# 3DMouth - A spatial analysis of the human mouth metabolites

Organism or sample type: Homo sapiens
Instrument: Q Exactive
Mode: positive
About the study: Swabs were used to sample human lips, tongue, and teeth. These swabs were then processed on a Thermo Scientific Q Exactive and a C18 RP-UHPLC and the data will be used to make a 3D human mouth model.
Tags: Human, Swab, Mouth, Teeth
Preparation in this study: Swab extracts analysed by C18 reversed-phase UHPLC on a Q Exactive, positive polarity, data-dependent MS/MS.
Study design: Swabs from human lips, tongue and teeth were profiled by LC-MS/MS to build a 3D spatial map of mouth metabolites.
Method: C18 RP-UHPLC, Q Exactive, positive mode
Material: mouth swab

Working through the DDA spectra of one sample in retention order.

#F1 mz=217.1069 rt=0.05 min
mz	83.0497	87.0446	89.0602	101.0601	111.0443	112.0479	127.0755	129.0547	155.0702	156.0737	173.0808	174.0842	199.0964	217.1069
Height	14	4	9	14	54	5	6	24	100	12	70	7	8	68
The ion is C10H17O5+. May be an in-source fragment. (p = 0.99).
Assigned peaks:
- m/z 217.1069 C10H17O5+ (precursor)
- m/z 199.0964 C10H15O4+
- m/z 129.0547 C6H9O3+
- m/z 127.0755 C7H11O2+
- m/z 111.0443 C6H7O2+
- m/z 101.0601 C5H9O2+
- m/z 89.0602 C4H9O2+
- m/z 87.0446 C4H7O2+
- m/z 83.0497 C5H7O+

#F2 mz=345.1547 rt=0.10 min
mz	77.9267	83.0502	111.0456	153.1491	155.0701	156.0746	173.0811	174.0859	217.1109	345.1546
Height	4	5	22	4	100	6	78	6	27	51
The ion is C16H25O8+. (p = 0.99).
Assigned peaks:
- m/z 345.1546 C16H25O8+ (precursor)
- m/z 111.0456 C6H7O2+
- m/z 83.0502 C5H7O+

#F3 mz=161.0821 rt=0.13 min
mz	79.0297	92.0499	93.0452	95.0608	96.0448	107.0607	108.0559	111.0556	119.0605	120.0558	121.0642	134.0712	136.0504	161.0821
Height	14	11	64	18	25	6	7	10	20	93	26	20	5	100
The ion is C8H9N4+. (p = 1.00).
Assigned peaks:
- m/z 161.0821 C8H9N4+ (precursor)
- m/z 134.0712 C7H8N3+
- m/z 120.0558 C6H6N3+
- m/z 119.0605 C7H7N2+
- m/z 108.0559 C5H6N3+
- m/z 107.0607 C6H7N2+
- m/z 95.0608 C5H7N2+
- m/z 93.0452 C5H5N2+
- m/z 92.0499 C6H6N+
- m/z 79.0297 C4H3N2+

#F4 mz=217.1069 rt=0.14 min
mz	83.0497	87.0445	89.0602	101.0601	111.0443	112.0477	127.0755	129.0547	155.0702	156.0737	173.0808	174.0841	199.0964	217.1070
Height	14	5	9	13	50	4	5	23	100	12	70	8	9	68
The ion is C10H17O5+. May be an in-source fragment. (p = 0.99).
Assigned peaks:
- m/z 217.1070 C10H17O5+ (precursor)
- m/z 199.0964 C10H15O4+
- m/z 129.0547 C6H9O3+
- m/z 127.0755 C7H11O2+
- m/z 111.0443 C6H7O2+
- m/z 101.0601 C5H9O2+
- m/z 89.0602 C4H9O2+
- m/z 87.0445 C4H7O2+
- m/z 83.0497 C5H7O+

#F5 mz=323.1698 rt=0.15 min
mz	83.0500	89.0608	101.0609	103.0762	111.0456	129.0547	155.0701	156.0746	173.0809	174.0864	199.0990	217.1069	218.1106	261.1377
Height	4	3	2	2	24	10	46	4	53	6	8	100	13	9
The ion is C14H27O8+. Class: Fatty Acyls. (p = 0.98).
Assigned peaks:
- m/z 217.1069 C10H17O5+
- m/z 129.0547 C6H9O3+
- m/z 111.0456 C6H7O2+

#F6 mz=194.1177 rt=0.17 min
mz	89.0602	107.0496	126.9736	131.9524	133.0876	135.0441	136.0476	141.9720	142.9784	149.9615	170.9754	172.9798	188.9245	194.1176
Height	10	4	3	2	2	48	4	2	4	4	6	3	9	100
The ion is C11H16NO2+. (p = 0.90).
Assigned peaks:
- m/z 194.1176 C11H16NO2+ (precursor)
- m/z 135.0441 C8H7O2+
- m/z 107.0496 C7H7O+

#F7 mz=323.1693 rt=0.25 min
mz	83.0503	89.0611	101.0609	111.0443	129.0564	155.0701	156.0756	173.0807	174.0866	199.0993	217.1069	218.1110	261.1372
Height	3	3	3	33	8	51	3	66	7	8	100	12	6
The ion is C14H27O8+. Class: Fatty Acyls. (p = 0.98).
Assigned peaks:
- m/z 261.1372 C12H21O6+
- m/z 217.1069 C10H17O5+
- m/z 129.0564 C6H9O3+
- m/z 111.0443 C6H7O2+

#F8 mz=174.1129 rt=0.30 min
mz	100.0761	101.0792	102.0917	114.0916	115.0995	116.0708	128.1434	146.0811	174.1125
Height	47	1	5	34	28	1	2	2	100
The ion is C8H16NO3+. (p = 0.99).
Assigned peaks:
- m/z 174.1125 C8H16NO3+ (precursor)
- m/z 146.0811 C6H12NO3+
- m/z 114.0916 C6H12NO+
- m/z 102.0917 C5H12NO+
- m/z 100.0761 C5H10NO+

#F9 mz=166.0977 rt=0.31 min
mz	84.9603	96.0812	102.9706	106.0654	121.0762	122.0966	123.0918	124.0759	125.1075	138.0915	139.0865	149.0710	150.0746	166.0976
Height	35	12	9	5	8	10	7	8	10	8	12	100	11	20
Ion C8H12N3O+, likely [M+H]+ of C8H11N3O; structure open. (p = 0.97).
Assigned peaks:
- m/z 166.0976 C8H12N3O+ (precursor)
- m/z 149.0710 C8H9N2O+
- m/z 139.0865 C7H11N2O+
- m/z 124.0759 C7H10NO+
- m/z 123.0918 C7H11N2+
- m/z 121.0762 C7H9N2+
- m/z 106.0654 C7H8N+
- m/z 96.0812 C6H10N+
Possible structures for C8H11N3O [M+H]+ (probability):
- (3-amino-4-methylphenyl)urea, Cc1ccc(NC(N)=O)cc1N, p=0.17
- (5-amino-2-methylphenyl)urea, Cc1ccc(N)cc1NC(N)=O, p=0.03
- none of these, p=0.80

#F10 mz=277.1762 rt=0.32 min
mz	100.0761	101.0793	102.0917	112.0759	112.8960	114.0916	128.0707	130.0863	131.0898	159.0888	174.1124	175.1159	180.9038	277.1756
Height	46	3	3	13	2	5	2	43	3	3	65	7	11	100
Ion C12H25N2O5+, likely [M+H]+ of C12H24N2O5; structure open. Class: Oxazinanes. (p = 0.92).
Assigned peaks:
- m/z 277.1756 C12H25N2O5+ (precursor)
- m/z 174.1124 C8H16NO3+
- m/z 130.0863 C6H12NO2+
- m/z 114.0916 C6H12NO+
- m/z 112.0759 C6H10NO+
- m/z 102.0917 C5H12NO+
- m/z 100.0761 C5H10NO+
Possible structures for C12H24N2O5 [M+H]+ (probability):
- [O-][N+]1(CCOCC[N+]2([O-])CCOCC2)CCOCC1 (in silico), p=0.15
- 4-[2-(2-morpholin-4-yloxyethoxy)ethoxy]morpholine, C(CON1CCOCC1)OCCON1CCOCC1, p=0.04
- none of these, p=0.81

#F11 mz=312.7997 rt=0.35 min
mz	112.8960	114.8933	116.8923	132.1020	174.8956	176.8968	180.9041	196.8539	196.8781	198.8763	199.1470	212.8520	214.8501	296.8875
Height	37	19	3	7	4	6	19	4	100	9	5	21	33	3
Unassigned.

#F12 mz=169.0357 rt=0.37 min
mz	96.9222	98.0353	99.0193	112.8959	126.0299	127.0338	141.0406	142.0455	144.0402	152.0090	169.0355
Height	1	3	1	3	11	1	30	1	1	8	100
Uric acid, C5H4N4O3, [M+H]+, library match (level 2). SMILES c12[nH]c(=O)[nH]c1[nH]c(=O)[nH]c2=O. Belongs to Imidazopyrimidines.
Assigned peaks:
- m/z 169.0355 C5H5N4O3+ (precursor)
- m/z 141.0406 C4H5N4O2+
- m/z 126.0299 C4H4N3O2+
- m/z 99.0193 C3H3N2O2+
- m/z 98.0353 C3H4N3O+

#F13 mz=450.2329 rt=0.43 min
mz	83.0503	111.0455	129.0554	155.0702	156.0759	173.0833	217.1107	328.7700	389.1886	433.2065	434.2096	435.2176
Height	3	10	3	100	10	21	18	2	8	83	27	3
The ion is C20H36NO10+. Class: Carboxylic acids and derivatives. (p = 0.99).
Assigned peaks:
- m/z 433.2065 C20H33O10+
- m/z 111.0455 C6H7O2+

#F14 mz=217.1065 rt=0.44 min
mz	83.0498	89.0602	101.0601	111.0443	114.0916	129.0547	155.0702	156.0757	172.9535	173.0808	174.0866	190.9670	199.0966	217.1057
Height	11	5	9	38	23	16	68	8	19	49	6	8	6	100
The ion is C10H17O5+. (p = 0.99).
Assigned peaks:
- m/z 217.1057 C10H17O5+ (precursor)
- m/z 199.0966 C10H15O4+
- m/z 129.0547 C6H9O3+
- m/z 111.0443 C6H7O2+
- m/z 101.0601 C5H9O2+
- m/z 89.0602 C4H9O2+
- m/z 83.0498 C5H7O+

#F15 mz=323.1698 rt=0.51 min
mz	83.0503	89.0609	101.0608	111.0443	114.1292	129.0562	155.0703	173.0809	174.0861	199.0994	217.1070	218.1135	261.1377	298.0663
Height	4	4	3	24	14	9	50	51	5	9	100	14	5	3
The ion is C14H27O8+. Class: Fatty Acyls. (p = 0.98).
Assigned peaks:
- m/z 217.1070 C10H17O5+
- m/z 129.0562 C6H9O3+
- m/z 111.0443 C6H7O2+
- m/z 89.0609 C4H9O2+

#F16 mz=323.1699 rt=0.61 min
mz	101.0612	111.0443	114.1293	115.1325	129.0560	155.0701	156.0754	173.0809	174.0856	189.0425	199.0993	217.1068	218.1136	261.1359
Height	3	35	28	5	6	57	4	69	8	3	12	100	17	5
The ion is C14H27O8+. Class: Fatty Acyls. (p = 0.98).
Assigned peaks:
- m/z 261.1359 C12H21O6+
- m/z 217.1068 C10H17O5+
- m/z 129.0560 C6H9O3+
- m/z 111.0443 C6H7O2+

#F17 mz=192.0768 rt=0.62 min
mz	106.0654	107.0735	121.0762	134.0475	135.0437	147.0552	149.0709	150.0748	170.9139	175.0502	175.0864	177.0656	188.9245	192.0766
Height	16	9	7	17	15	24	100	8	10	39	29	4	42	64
Ion C9H10N3O2+, likely [M+H]+ of C9H9N3O2; structure open. (p = 0.90).
Assigned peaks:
- m/z 192.0766 C9H10N3O2+ (precursor)
- m/z 175.0502 C9H7N2O2+
- m/z 149.0709 C8H9N2O+
- m/z 147.0552 C8H7N2O+
- m/z 135.0437 C8H7O2+
- m/z 121.0762 C7H9N2+
- m/z 106.0654 C7H8N+

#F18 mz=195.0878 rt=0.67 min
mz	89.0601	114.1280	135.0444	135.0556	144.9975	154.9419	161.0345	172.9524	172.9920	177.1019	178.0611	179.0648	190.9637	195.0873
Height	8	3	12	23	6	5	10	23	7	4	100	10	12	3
The ion is C8H11N4O2+. (p = 1.00).
Assigned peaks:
- m/z 195.0873 C8H11N4O2+ (precursor)
- m/z 178.0611 C8H8N3O2+
- m/z 135.0556 C7H7N2O+
Possible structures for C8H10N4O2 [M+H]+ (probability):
- [3-(carbamoylamino)phenyl]urea, NC(=O)Nc1cccc(NC(N)=O)c1, p=0.38
- 3-(2-carbamoylhydrazinyl)benzamide, NC(=O)NNc1cccc(C(N)=O)c1, p=0.04
- none of these, p=0.58

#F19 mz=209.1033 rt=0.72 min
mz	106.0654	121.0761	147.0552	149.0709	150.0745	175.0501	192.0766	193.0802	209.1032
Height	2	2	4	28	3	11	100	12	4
The ion is C9H13N4O2+. (p = 1.00).
Assigned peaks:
- m/z 209.1032 C9H13N4O2+ (precursor)
- m/z 192.0766 C9H10N3O2+
- m/z 149.0709 C8H9N2O+

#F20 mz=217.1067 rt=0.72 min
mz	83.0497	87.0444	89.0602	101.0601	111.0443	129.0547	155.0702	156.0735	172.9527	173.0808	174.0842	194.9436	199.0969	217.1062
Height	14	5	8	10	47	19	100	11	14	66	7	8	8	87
The ion is C10H17O5+. (p = 0.99).
Assigned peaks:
- m/z 217.1062 C10H17O5+ (precursor)
- m/z 199.0969 C10H15O4+
- m/z 129.0547 C6H9O3+
- m/z 111.0443 C6H7O2+
- m/z 101.0601 C5H9O2+
- m/z 89.0602 C4H9O2+
- m/z 87.0444 C4H7O2+
- m/z 83.0497 C5H7O+

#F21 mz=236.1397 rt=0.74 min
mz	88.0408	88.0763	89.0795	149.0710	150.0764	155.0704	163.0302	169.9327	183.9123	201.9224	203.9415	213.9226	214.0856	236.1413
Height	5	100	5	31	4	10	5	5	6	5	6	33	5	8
Ion C12H18N3O2+, likely [M+H]+ of C12H17N3O2; structure open. (p = 0.95).
Assigned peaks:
- m/z 236.1413 C12H18N3O2+ (precursor)
- m/z 149.0710 C8H9N2O+
- m/z 88.0763 C4H10NO+
- m/z 88.0408 C3H6NO2+
Possible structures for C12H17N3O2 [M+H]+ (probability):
- N-(3-amino-4-methylphenyl)morpholine-4-carboxamide, Cc1ccc(NC(=O)N2CCOCC2)cc1N, p=0.23
- N-(5-amino-2-methylphenyl)morpholine-4-carboxamide, Cc1ccc(N)cc1NC(=O)N1CCOCC1, p=0.05
- none of these, p=0.72

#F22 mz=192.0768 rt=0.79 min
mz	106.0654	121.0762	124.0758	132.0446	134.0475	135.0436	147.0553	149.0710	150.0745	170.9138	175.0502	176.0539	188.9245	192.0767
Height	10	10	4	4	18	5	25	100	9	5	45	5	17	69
The ion is C9H10N3O2+. (p = 1.00).
Assigned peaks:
- m/z 192.0767 C9H10N3O2+ (precursor)
- m/z 175.0502 C9H7N2O2+
- m/z 149.0710 C8H9N2O+
- m/z 147.0553 C8H7N2O+
- m/z 135.0436 C8H7O2+
- m/z 132.0446 C8H6NO+
- m/z 124.0758 C7H10NO+
- m/z 121.0762 C7H9N2+
- m/z 106.0654 C7H8N+

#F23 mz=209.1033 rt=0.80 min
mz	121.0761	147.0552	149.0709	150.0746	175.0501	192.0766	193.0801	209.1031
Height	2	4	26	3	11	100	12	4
The ion is C9H13N4O2+. (p = 1.00).
Assigned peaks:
- m/z 209.1031 C9H13N4O2+ (precursor)
- m/z 192.0766 C9H10N3O2+
- m/z 149.0709 C8H9N2O+

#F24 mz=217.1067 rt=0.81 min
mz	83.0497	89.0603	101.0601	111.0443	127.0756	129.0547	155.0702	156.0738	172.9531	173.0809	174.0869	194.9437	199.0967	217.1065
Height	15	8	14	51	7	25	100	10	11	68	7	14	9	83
The ion is C10H17O5+. May be an in-source fragment. (p = 0.99).
Assigned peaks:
- m/z 217.1065 C10H17O5+ (precursor)
- m/z 199.0967 C10H15O4+
- m/z 129.0547 C6H9O3+
- m/z 127.0756 C7H11O2+
- m/z 111.0443 C6H7O2+
- m/z 101.0601 C5H9O2+
- m/z 89.0603 C4H9O2+
- m/z 83.0497 C5H7O+

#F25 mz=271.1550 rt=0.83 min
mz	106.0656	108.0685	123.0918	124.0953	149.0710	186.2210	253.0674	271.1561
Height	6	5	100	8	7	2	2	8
Ion C15H19N4O+, likely [M+H]+ of C15H18N4O; structure open. Class: Benzene and substituted derivatives. (p = 0.91).
Assigned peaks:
- m/z 271.1561 C15H19N4O+ (precursor)
- m/z 149.0710 C8H9N2O+
- m/z 123.0918 C7H11N2+
- m/z 106.0656 C7H8N+
Possible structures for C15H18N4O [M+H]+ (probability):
- 1,3-bis(5-amino-2-methylphenyl)urea, Cc1ccc(N)cc1NC(=O)Nc1cc(N)ccc1C, p=0.12
- 1,3-bis(3-amino-4-methylphenyl)urea, Cc1ccc(NC(=O)Nc2ccc(C)c(N)c2)cc1N, p=0.12
- 1,3-bis(3-amino-2-methylphenyl)urea, Cc1c(N)cccc1NC(=O)Nc1cccc(N)c1C, p=0.06
- 1-(3-amino-4-methylphenyl)-3-(5-amino-2-methylphenyl)urea, Cc1ccc(NC(=O)Nc2cc(N)ccc2C)cc1N, p=0.04
- none of these, p=0.66

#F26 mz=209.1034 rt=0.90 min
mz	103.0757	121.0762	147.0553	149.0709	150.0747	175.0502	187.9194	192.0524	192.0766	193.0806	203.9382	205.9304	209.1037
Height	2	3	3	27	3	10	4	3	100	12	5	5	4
The ion is C9H13N4O2+. (p = 1.00).
Assigned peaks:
- m/z 209.1037 C9H13N4O2+ (precursor)
- m/z 192.0766 C9H10N3O2+
- m/z 149.0709 C8H9N2O+
Possible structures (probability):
- [3-(carbamoylamino)-4-methylphenyl]urea, Cc1ccc(NC(N)=O)cc1NC(N)=O as [M+H]+, p=0.19
- [3-(carbamoylamino)-2-methylphenyl]urea, Cc1c(NC(N)=O)cccc1NC(N)=O as [M+H]+, p=0.06
- (3-isocyanato-4-methylphenyl)urea, Cc1ccc(NC(N)=O)cc1N=C=O as [M+NH4]+, p=0.05
- none of these, p=0.70

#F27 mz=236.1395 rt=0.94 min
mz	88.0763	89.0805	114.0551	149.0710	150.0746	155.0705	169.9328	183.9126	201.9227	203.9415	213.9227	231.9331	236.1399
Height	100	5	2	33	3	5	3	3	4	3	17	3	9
Ion C12H18N3O2+, likely [M+H]+ of C12H17N3O2; structure open. (p = 0.96).
Assigned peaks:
- m/z 236.1399 C12H18N3O2+ (precursor)
- m/z 149.0710 C8H9N2O+
- m/z 88.0763 C4H10NO+
Possible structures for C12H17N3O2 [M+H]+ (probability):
- N-(3-amino-4-methylphenyl)morpholine-4-carboxamide, Cc1ccc(NC(=O)N2CCOCC2)cc1N, p=0.23
- N-(5-amino-2-methylphenyl)morpholine-4-carboxamide, Cc1ccc(N)cc1NC(=O)N1CCOCC1, p=0.05
- none of these, p=0.72

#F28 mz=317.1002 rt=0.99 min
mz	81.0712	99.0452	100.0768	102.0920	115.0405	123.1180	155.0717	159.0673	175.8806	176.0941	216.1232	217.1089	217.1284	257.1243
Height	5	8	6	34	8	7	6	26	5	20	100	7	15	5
Unassigned.

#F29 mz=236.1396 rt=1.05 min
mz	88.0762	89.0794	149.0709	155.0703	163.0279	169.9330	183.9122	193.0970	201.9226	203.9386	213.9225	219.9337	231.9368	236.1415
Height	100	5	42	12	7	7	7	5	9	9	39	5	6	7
Ion C12H18N3O2+, likely [M+H]+ of C12H17N3O2; structure open. (p = 0.95).
Assigned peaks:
- m/z 236.1415 C12H18N3O2+ (precursor)
- m/z 193.0970 C10H13N2O2+
- m/z 149.0709 C8H9N2O+
- m/z 88.0762 C4H10NO+
Possible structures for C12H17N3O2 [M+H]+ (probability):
- N-(3-amino-4-methylphenyl)morpholine-4-carboxamide, Cc1ccc(NC(=O)N2CCOCC2)cc1N, p=0.23
- N-(5-amino-2-methylphenyl)morpholine-4-carboxamide, Cc1ccc(N)cc1NC(=O)N1CCOCC1, p=0.05
- none of these, p=0.72

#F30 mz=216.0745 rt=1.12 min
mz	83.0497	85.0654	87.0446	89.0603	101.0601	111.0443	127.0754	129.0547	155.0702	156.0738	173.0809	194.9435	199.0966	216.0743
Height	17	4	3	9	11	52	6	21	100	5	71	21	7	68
The ion is C9H11N3NaO2+. This ion alone may not settle the call. (p = 0.91).
Assigned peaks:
- m/z 216.0743 C9H11N3NaO2+ (precursor)
- m/z 127.0754 C7H11O2+
- m/z 111.0443 C6H7O2+
- m/z 101.0601 C5H9O2+
- m/z 83.0497 C5H7O+

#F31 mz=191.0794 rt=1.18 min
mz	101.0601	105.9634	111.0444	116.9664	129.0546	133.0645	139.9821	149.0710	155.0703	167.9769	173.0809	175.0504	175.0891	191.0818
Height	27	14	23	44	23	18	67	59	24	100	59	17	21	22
Not annotated.

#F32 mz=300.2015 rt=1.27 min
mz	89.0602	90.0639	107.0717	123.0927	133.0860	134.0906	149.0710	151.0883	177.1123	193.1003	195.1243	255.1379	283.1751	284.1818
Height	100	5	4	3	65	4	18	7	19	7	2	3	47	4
Hexaethylene glycol, OCCOCCOCCOCCOCCOCCO; C12H26O7, [M+NH4]+. No standard was run. Class: Organooxygen compounds. (p = 0.92).
Assigned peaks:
- m/z 283.1751 C12H27O7+
- m/z 89.0602 C4H9O2+ from *CCOCCO
Possible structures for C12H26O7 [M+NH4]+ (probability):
- Hexaethylene glycol, OCCOCCOCCOCCOCCOCCO, p=0.92
- none of these, p=0.08

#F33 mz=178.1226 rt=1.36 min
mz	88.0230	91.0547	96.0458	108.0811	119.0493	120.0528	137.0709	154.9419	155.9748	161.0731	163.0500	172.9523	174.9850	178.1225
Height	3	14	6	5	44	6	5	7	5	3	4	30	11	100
The ion is C11H16NO+. (p = 1.00).
Assigned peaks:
- m/z 178.1225 C11H16NO+ (precursor)
- m/z 119.0493 C8H7O+
- m/z 108.0811 C7H10N+
- m/z 96.0458 C5H6NO+
- m/z 91.0547 C7H7+
Possible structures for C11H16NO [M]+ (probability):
- (2-formylphenyl)methyl-trimethylazanium, C[N+](C)(C)Cc1ccccc1C=O, p=0.30
- trimethyl-(4-methylbenzoyl)azanium, Cc1ccc(C(=O)[N+](C)(C)C)cc1, p=0.16
- (3-formylphenyl)methyl-trimethylazanium, C[N+](C)(C)Cc1cccc(C=O)c1, p=0.05
- [(E)-2-(4-hydroxyphenyl)ethenyl]-trimethylazanium, C[N+](C)(C)C=Cc1ccc(O)cc1, p=0.04
- none of these, p=0.45
